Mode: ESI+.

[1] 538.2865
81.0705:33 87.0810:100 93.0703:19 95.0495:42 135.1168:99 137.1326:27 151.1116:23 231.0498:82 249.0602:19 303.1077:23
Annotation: Ion C24H44NO12+, likely [M+NH4]+ of C24H40O12; structure open. Eluted at 343 s.
Fragment ions: 303.1077: C13H19O8+; 249.0602: C9H13O8+; 231.0498: C9H11O7+; 151.1116: C10H15O+; 137.1326: C10H17+; 135.1168: C10H15+; 95.0495: C6H7O+; 93.0703: C7H9+; 87.0810: C5H11O+; 81.0705: C6H9+

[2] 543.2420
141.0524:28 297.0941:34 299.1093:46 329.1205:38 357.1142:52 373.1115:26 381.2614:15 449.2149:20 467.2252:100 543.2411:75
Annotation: Ion C24H40NaO12+, likely [M+Na]+ of C24H40O12; structure open. This ion alone may not settle the call. Eluted at 344 s.
Fragment ions: 543.2411: precursor; 467.2252: C22H36NaO9+; 449.2149: C22H34NaO8+; 381.2614: C20H38NaO5+; 373.1115: C14H22NaO10+; 329.1205: C13H22NaO8+; 297.0941: C12H18NaO7+; 141.0524: C5H10NaO3+

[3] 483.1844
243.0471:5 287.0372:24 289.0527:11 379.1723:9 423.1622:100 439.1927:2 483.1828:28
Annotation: Ion C21H32NaO11+, likely [M+Na]+ of C21H32O11; structure open. Eluted at 344 s.
Fragment ions: 483.1828: precursor; 423.1622: C19H28NaO9+; 379.1723: C18H28NaO7+; 289.0527: C9H14NaO9+; 287.0372: C9H12NaO9+; 243.0471: C8H12NaO7+

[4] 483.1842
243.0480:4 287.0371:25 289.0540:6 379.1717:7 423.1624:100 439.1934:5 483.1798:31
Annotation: Ion C21H32NaO11+, likely [M+Na]+ of C21H32O11; structure open. Eluted at 345 s.
Fragment ions: 483.1798: precursor; 439.1934: C20H32NaO9+; 423.1624: C19H28NaO9+; 289.0540: C9H14NaO9+; 287.0371: C9H12NaO9+; 243.0480: C8H12NaO7+

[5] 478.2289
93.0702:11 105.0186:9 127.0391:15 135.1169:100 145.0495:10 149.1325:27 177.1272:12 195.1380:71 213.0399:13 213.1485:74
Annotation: Ion C21H36NO11+, likely [M+NH4]+ of C21H32O11; structure open. Eluted at 346 s.
Fragment ions: 213.1485: C12H21O3+; 213.0399: C9H9O6+; 195.1380: C12H19O2+; 177.1272: C12H17O+; 149.1325: C11H17+; 145.0495: C6H9O4+; 135.1169: C10H15+; 127.0391: C6H7O3+; 105.0186: C3H5O4+; 93.0702: C7H9+

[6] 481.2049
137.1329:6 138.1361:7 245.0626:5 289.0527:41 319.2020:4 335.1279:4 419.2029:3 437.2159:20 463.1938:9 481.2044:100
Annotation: Ion C22H34NaO10+, likely [M+Na]+ of C22H34O10; structure open. Eluted at 348 s.
Fragment ions: 481.2044: precursor; 463.1938: C22H32NaO9+; 437.2159: C21H34NaO8+; 289.0527: C9H14NaO9+; 245.0626: C8H14NaO7+; 137.1329: C10H17+
Candidates for C22H34O10 [M+Na]+, with the chance of each: CC1=CC(O)CC(C)(C)C1C=CC(C)OC1OC(COC(=O)CC(=O)O)C(O)C(O)C1O (in silico) (10%); CC1=C(C=CC(C)O)C(C)(C)CC(OC2OC(COC(=O)CC(=O)O)C(O)C(O)C2O)C1 (in silico) (4%); other (86%)

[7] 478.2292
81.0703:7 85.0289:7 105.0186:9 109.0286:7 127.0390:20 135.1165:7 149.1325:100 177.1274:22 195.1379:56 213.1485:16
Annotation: Ion C21H36NO11+, likely [M+NH4]+ of C21H32O11; structure open. Eluted at 350 s.
Fragment ions: 213.1485: C12H21O3+; 195.1379: C12H19O2+; 177.1274: C12H17O+; 149.1325: C11H17+; 135.1165: C10H15+; 127.0390: C6H7O3+; 109.0286: C6H5O2+; 105.0186: C3H5O4+; 85.0289: C4H5O2+; 81.0703: C6H9+

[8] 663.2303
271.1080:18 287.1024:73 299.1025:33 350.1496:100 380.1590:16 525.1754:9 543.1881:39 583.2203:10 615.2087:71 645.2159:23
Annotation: Ion C32H38F2N2O9P+; neutral C32H37F2N2O9P, RDBE 15; structure open. Eluted at 350 s.
Fragment ions: 645.2159: C32H36F2N2O8P+; 615.2087: C31H34F2N2O7P+; 299.1025: C16H15N2O4+; 287.1024: C15H15N2O4+; 271.1080: C15H15N2O3+

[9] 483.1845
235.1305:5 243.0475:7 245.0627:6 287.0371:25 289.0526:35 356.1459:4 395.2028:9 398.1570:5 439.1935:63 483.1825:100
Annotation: Ion C21H32NaO11+, likely [M+Na]+ of C21H32O11; structure open. Eluted at 350 s.
Fragment ions: 483.1825: precursor; 439.1935: C20H32NaO9+; 289.0526: C9H14NaO9+; 287.0371: C9H12NaO9+; 245.0627: C8H14NaO7+; 243.0475: C8H12NaO7+; 235.1305: C12H20NaO3+

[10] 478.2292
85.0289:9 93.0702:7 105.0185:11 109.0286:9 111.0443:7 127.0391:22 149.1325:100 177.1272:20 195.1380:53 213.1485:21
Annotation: Ion C21H36NO11+, likely [M+NH4]+ of C21H32O11; structure open. Eluted at 350 s.
Fragment ions: 213.1485: C12H21O3+; 195.1380: C12H19O2+; 177.1272: C12H17O+; 149.1325: C11H17+; 127.0391: C6H7O3+; 111.0443: C6H7O2+; 109.0286: C6H5O2+; 105.0185: C3H5O4+; 93.0702: C7H9+; 85.0289: C4H5O2+

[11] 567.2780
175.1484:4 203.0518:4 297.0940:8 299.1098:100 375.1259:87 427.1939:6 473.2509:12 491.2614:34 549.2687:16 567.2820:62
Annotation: Unassigned. Eluted at 351 s.

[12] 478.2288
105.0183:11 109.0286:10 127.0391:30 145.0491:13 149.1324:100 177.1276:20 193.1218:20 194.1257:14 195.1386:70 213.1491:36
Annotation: Ion C21H36NO11+, likely [M+NH4]+ of C21H32O11; structure open. Eluted at 351 s.
Fragment ions: 213.1491: C12H21O3+; 195.1386: C12H19O2+; 193.1218: C12H17O2+; 177.1276: C12H17O+; 149.1324: C11H17+; 145.0491: C6H9O4+; 127.0391: C6H7O3+; 109.0286: C6H5O2+; 105.0183: C3H5O4+

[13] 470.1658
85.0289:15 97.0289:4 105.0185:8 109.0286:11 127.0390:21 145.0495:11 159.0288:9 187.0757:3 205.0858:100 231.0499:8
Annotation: Ion C21H28NO11+, likely [M+NH4]+ of C21H24O11; structure open. Eluted at 353 s.
Fragment ions: 231.0499: C9H11O7+; 205.0858: C12H13O3+; 159.0288: C6H7O5+; 145.0495: C6H9O4+; 127.0390: C6H7O3+; 109.0286: C6H5O2+; 105.0185: C3H5O4+; 97.0289: C5H5O2+; 85.0289: C4H5O2+
Candidates for C21H24O11 [M+NH4]+, with the chance of each: 7-Hydroxybutylidenephthalide 7-(6-malonylglucoside), CCCC=C1OC(=O)c2c(OC3OC(COC(=O)CC(=O)O)C(O)C(O)C3O)cccc21 (34%); other (66%)

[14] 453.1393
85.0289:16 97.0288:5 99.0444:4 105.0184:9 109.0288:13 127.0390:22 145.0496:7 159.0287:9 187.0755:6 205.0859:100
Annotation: Ion formula C21H25O11+; adduct and structure open. Eluted at 353 s.
Fragment ions: 205.0859: C12H13O3+; 187.0755: C12H11O2+; 159.0287: C6H7O5+; 145.0496: C6H9O4+; 127.0390: C6H7O3+; 109.0288: C6H5O2+; 105.0184: C3H5O4+; 99.0444: C5H7O2+; 97.0288: C5H5O2+; 85.0289: C4H5O2+

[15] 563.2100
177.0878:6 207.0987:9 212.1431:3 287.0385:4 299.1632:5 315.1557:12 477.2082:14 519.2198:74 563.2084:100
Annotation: Ion C26H36NaO12+, likely [M+Na]+ of C26H36O12; structure open. Eluted at 353 s.
Fragment ions: 563.2084: precursor; 519.2198: C25H36NaO10+; 299.1632: C17H24NaO3+; 287.0385: C9H12NaO9+; 207.0987: C10H16NaO3+

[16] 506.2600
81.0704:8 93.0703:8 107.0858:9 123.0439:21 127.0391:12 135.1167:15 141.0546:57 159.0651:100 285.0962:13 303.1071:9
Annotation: Ion C23H40NO11+, likely [M+NH4]+ of C23H36O11; structure open. Eluted at 353 s.
Fragment ions: 303.1071: C13H19O8+; 285.0962: C13H17O7+; 159.0651: C7H11O4+; 141.0546: C7H9O3+; 135.1167: C10H15+; 127.0391: C6H7O3+; 123.0439: C7H7O2+; 107.0858: C8H11+; 93.0703: C7H9+; 81.0704: C6H9+

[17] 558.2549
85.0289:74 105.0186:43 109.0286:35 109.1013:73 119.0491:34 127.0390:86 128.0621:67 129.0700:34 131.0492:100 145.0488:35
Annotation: Ion C26H40NO12+, likely [M+NH4]+ of C26H36O12; structure open. Eluted at 354 s.
Fragment ions: 145.0488: C6H9O4+; 131.0492: C9H7O+; 129.0700: C10H9+; 128.0621: C10H8+•; 127.0390: C6H7O3+; 119.0491: C8H7O+; 109.1013: C8H13+; 109.0286: C6H5O2+; 105.0186: C3H5O4+; 85.0289: C4H5O2+

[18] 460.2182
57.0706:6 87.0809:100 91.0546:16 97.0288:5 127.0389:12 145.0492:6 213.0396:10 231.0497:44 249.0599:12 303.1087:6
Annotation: Ion C21H34NO10+, likely [M+NH4]+ of C21H30O10; structure open. Eluted at 354 s.
Fragment ions: 303.1087: C13H19O8+; 249.0599: C9H13O8+; 231.0497: C9H11O7+; 213.0396: C9H9O6+; 145.0492: C6H9O4+; 127.0389: C6H7O3+; 97.0288: C5H5O2+; 91.0546: C7H7+; 87.0809: C5H11O+; 57.0706: C4H9+

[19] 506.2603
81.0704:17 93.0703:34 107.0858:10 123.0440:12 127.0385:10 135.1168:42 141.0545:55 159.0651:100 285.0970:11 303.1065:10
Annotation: Ion C23H40NO11+, likely [M+NH4]+ of C23H36O11; structure open. Eluted at 355 s.
Fragment ions: 285.0970: C13H17O7+; 159.0651: C7H11O4+; 141.0545: C7H9O3+; 135.1168: C10H15+; 127.0385: C6H7O3+; 123.0440: C7H7O2+; 107.0858: C8H11+; 93.0703: C7H9+; 81.0704: C6H9+

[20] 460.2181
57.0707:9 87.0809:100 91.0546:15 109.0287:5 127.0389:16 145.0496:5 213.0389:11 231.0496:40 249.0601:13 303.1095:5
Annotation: Ion C21H34NO10+, likely [M+NH4]+ of C21H30O10; structure open. Eluted at 356 s.
Fragment ions: 249.0601: C9H13O8+; 231.0496: C9H11O7+; 213.0389: C9H9O6+; 145.0496: C6H9O4+; 127.0389: C6H7O3+; 109.0287: C6H5O2+; 91.0546: C7H7+; 87.0809: C5H11O+; 57.0707: C4H9+

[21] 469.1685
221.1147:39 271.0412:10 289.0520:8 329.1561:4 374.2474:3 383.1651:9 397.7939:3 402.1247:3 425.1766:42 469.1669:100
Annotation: Unassigned. Eluted at 356 s.

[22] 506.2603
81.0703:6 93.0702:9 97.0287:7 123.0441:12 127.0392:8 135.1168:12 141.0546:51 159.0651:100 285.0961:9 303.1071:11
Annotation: Ion C23H40NO11+, likely [M+NH4]+ of C23H36O11; structure open. Eluted at 356 s.
Fragment ions: 303.1071: C13H19O8+; 159.0651: C7H11O4+; 141.0546: C7H9O3+; 135.1168: C10H15+; 127.0392: C6H7O3+; 123.0441: C7H7O2+; 97.0287: C5H5O2+; 93.0702: C7H9+; 81.0703: C6H9+

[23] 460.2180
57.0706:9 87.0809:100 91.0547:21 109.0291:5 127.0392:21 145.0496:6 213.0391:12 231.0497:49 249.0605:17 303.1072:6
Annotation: Ion C21H34NO10+, likely [M+NH4]+ of C21H30O10; structure open. Eluted at 357 s.
Fragment ions: 303.1072: C13H19O8+; 249.0605: C9H13O8+; 231.0497: C9H11O7+; 213.0391: C9H9O6+; 145.0496: C6H9O4+; 127.0392: C6H7O3+; 109.0291: C6H5O2+; 91.0547: C7H7+; 87.0809: C5H11O+; 57.0706: C4H9+

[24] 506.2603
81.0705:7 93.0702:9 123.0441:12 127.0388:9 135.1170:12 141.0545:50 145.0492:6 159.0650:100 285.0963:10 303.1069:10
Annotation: Ion C23H40NO11+, likely [M+NH4]+ of C23H36O11; structure open. Eluted at 357 s.
Fragment ions: 303.1069: C13H19O8+; 285.0963: C13H17O7+; 159.0650: C7H11O4+; 145.0492: C6H9O4+; 141.0545: C7H9O3+; 135.1170: C10H15+; 127.0388: C6H7O3+; 123.0441: C7H7O2+; 93.0702: C7H9+; 81.0705: C6H9+

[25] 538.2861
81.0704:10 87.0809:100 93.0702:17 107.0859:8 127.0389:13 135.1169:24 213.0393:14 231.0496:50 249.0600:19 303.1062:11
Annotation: Ion C24H44NO12+, likely [M+NH4]+ of C24H40O12; structure open. Eluted at 357 s.
Fragment ions: 249.0600: C9H13O8+; 231.0496: C9H11O7+; 213.0393: C9H9O6+; 135.1169: C10H15+; 127.0389: C6H7O3+; 107.0859: C8H11+; 93.0702: C7H9+; 87.0809: C5H11O+; 81.0704: C6H9+

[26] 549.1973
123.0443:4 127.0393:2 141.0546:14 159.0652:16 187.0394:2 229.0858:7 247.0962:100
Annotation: Ion formula probably C27H33O12+. Eluted at 358 s.
Fragment ions: 247.0962: C14H15O4+; 229.0858: C14H13O3+; 159.0652: C7H11O4+; 141.0546: C7H9O3+; 123.0443: C7H7O2+

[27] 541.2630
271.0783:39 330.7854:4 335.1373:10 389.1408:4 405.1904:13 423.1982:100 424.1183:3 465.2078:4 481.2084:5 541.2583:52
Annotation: Not annotated. Eluted at 358 s.

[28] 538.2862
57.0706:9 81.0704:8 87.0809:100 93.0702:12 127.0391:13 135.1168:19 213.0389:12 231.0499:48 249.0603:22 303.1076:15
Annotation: Ion C24H44NO12+, likely [M+NH4]+ of C24H40O12; structure open. Eluted at 358 s.
Fragment ions: 303.1076: C13H19O8+; 249.0603: C9H13O8+; 231.0499: C9H11O7+; 213.0389: C9H9O6+; 135.1168: C10H15+; 127.0391: C6H7O3+; 93.0702: C7H9+; 87.0809: C5H11O+; 81.0704: C6H9+; 57.0706: C4H9+

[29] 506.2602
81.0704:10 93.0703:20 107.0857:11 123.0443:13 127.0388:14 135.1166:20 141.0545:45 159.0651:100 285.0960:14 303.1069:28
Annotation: Ion C23H40NO11+, likely [M+NH4]+ of C23H36O11; structure open. Eluted at 358 s.
Fragment ions: 303.1069: C13H19O8+; 159.0651: C7H11O4+; 141.0545: C7H9O3+; 135.1166: C10H15+; 127.0388: C6H7O3+; 123.0443: C7H7O2+; 107.0857: C8H11+; 93.0703: C7H9+; 81.0704: C6H9+

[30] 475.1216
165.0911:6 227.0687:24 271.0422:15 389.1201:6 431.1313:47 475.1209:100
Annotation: Ion C21H24NaO11+, likely [M+Na]+ of C21H24O11; structure open. Eluted at 358 s.
Fragment ions: 475.1209: precursor; 431.1313: C20H24NaO9+; 389.1201: C18H22NaO8+; 271.0422: C9H12NaO8+; 227.0687: C12H12NaO3+; 165.0911: C10H13O2+
Candidates for C21H24O11 [M+Na]+, with the chance of each: 7-Hydroxybutylidenephthalide 7-(6-malonylglucoside), CCCC=C1OC(=O)c2c(OC3OC(COC(=O)CC(=O)O)C(O)C(O)C3O)cccc21 (30%); CCCc1cc(=O)oc2cc(OC3OC(COC(=O)CC(=O)O)C(O)C(O)C3O)ccc12 (in silico) (3%); CCc1cc(=O)oc2cc(C)cc(OC3OC(COC(=O)CC(=O)O)C(O)C(O)C3O)c12 (in silico) (3%); other (64%)

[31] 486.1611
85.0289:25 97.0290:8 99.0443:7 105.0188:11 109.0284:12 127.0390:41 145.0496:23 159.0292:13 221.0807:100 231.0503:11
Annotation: Ion C21H28NO12+, likely [M+NH4]+ of C21H24O12; structure open. Eluted at 359 s.
Fragment ions: 231.0503: C9H11O7+; 221.0807: C12H13O4+; 159.0292: C6H7O5+; 145.0496: C6H9O4+; 127.0390: C6H7O3+; 109.0284: C6H5O2+; 105.0188: C3H5O4+; 99.0443: C5H7O2+; 97.0290: C5H5O2+; 85.0289: C4H5O2+

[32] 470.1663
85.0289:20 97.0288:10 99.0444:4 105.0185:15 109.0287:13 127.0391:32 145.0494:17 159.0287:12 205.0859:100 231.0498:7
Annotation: Ion C21H28NO11+, likely [M+NH4]+ of C21H24O11; structure open. Eluted at 359 s.
Fragment ions: 231.0498: C9H11O7+; 205.0859: C12H13O3+; 159.0287: C6H7O5+; 145.0494: C6H9O4+; 127.0391: C6H7O3+; 109.0287: C6H5O2+; 105.0185: C3H5O4+; 99.0444: C5H7O2+; 97.0288: C5H5O2+; 85.0289: C4H5O2+
Candidates for C21H24O11 [M+NH4]+, with the chance of each: 7-Hydroxybutylidenephthalide 7-(6-malonylglucoside), CCCC=C1OC(=O)c2c(OC3OC(COC(=O)CC(=O)O)C(O)C(O)C3O)cccc21 (34%); other (66%)

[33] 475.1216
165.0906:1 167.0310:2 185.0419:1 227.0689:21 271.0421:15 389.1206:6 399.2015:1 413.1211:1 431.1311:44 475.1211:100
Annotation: Ion C21H24NaO11+, likely [M+Na]+ of C21H24O11; structure open. Eluted at 359 s.
Fragment ions: 475.1211: precursor; 431.1311: C20H24NaO9+; 389.1206: C18H22NaO8+; 271.0421: C9H12NaO8+; 227.0689: C12H12NaO3+
Candidates for C21H24O11 [M+Na]+, with the chance of each: 7-Hydroxybutylidenephthalide 7-(6-malonylglucoside), CCCC=C1OC(=O)c2c(OC3OC(COC(=O)CC(=O)O)C(O)C(O)C3O)cccc21 (30%); CCCc1cc(=O)oc2cc(OC3OC(COC(=O)CC(=O)O)C(O)C(O)C3O)ccc12 (in silico) (3%); CCc1cc(=O)oc2cc(C)cc(OC3OC(COC(=O)CC(=O)O)C(O)C(O)C3O)c12 (in silico) (3%); other (64%)

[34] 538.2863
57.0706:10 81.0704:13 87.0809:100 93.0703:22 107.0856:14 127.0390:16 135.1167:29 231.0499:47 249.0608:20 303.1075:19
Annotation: Ion C24H44NO12+, likely [M+NH4]+ of C24H40O12; structure open. Eluted at 359 s.
Fragment ions: 303.1075: C13H19O8+; 249.0608: C9H13O8+; 231.0499: C9H11O7+; 135.1167: C10H15+; 127.0390: C6H7O3+; 107.0856: C8H11+; 93.0703: C7H9+; 87.0809: C5H11O+; 81.0704: C6H9+; 57.0706: C4H9+

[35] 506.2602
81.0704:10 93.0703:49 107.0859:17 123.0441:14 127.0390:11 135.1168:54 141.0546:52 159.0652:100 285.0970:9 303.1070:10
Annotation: Ion C23H40NO11+, likely [M+NH4]+ of C23H36O11; structure open. Eluted at 360 s.
Fragment ions: 303.1070: C13H19O8+; 285.0970: C13H17O7+; 159.0652: C7H11O4+; 141.0546: C7H9O3+; 135.1168: C10H15+; 127.0390: C6H7O3+; 123.0441: C7H7O2+; 107.0859: C8H11+; 93.0703: C7H9+; 81.0704: C6H9+

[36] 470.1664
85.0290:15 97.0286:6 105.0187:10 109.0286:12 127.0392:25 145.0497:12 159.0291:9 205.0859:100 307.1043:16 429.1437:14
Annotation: Ion C21H28NO11+, likely [M+NH4]+ of C21H24O11; structure open. Eluted at 360 s.
Fragment ions: 307.1043: C15H17NO6+•; 205.0859: C12H13O3+; 159.0291: C6H7O5+; 145.0497: C6H9O4+; 127.0392: C6H7O3+; 109.0286: C6H5O2+; 105.0187: C3H5O4+; 97.0286: C5H5O2+; 85.0290: C4H5O2+
Candidates for C21H24O11 [M+NH4]+, with the chance of each: 7-Hydroxybutylidenephthalide 7-(6-malonylglucoside), CCCC=C1OC(=O)c2c(OC3OC(COC(=O)CC(=O)O)C(O)C(O)C3O)cccc21 (34%); other (66%)

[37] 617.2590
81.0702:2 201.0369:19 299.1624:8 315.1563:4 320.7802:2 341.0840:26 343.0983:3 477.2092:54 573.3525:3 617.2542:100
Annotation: No annotation. Eluted at 360 s.

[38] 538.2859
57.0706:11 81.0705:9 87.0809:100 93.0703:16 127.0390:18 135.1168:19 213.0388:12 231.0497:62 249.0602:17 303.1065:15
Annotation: Ion C24H44NO12+, likely [M+NH4]+ of C24H40O12; structure open. Eluted at 361 s.
Fragment ions: 249.0602: C9H13O8+; 231.0497: C9H11O7+; 213.0388: C9H9O6+; 135.1168: C10H15+; 127.0390: C6H7O3+; 93.0703: C7H9+; 87.0809: C5H11O+; 81.0705: C6H9+; 57.0706: C4H9+

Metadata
Source: Levisticum officinale
MS platform: Orbitrap Fusion
Study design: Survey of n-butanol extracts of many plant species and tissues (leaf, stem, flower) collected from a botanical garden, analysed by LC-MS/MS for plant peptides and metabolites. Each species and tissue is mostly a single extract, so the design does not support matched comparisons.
Setting: botanical garden, adult live plants
Material: leaf
Project: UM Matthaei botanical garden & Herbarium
